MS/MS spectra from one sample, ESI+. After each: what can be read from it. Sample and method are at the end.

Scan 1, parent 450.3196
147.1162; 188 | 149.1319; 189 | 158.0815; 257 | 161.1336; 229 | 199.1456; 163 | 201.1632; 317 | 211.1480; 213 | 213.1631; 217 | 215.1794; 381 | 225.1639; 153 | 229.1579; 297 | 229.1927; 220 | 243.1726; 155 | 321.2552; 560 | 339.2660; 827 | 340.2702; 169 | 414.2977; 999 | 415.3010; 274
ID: The ion is C26H44NO5+. May be an in-source fragment. It comes off at 5.1 min.
Fragment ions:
  147.1162 C11H15+
  149.1319 C11H17+
  158.0815 C7H12NO3+
  201.1632 C15H21+
  211.1480 C16H19+
  213.1631 C16H21+
  215.1794 C16H23+
  225.1639 C17H21+
  229.1579 C16H21O+
  243.1726 C17H23O+
  321.2552 C24H33+
  339.2660 C24H35O+
  414.2977 C26H40NO3+ (2 H2O lost)

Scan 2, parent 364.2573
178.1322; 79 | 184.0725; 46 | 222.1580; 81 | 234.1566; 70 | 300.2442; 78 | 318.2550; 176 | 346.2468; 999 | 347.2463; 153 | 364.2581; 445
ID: Level 4: C20H33N3O3 | [M+H]+. It comes off at 6.3 min.
Fragment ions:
  178.1322 C10H16N3+
  184.0725 C7H10N3O3+
  222.1580 C12H20N3O+
  300.2442 C19H30N3+ (CH2O2 + H2O lost)
  318.2550 C19H32N3O+ (CH2O2 lost)
  346.2468 C20H32N3O2+ (H2O lost)
  364.2581 C20H34N3O3+ precursor

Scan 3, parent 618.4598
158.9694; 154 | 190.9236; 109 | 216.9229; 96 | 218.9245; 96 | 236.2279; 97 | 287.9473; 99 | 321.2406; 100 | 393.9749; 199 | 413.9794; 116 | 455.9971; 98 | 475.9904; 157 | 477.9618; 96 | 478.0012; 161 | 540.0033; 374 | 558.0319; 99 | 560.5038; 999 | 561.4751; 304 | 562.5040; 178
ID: No annotation. It comes off at 9.5 min.

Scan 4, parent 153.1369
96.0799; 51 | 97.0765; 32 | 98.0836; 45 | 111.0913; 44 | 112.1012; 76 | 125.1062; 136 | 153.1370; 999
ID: 1,8-Diazabicyclo[5.4.0]undec-7-ene, C9H16N2, [M+H]+, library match (level 2). SMILES C1CCC2=NCCCN2CC1. It comes off at 11.2 min.
Fragment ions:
  96.0799 C6H10N+ (C3H7N lost)
  111.0913 C6H11N2+ (C3H6 lost)
  125.1062 C7H13N2+ (C2H4 lost)
  153.1370 C9H17N2+ precursor

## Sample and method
Source given for the study: animalia
Instrument: maXis
Preparation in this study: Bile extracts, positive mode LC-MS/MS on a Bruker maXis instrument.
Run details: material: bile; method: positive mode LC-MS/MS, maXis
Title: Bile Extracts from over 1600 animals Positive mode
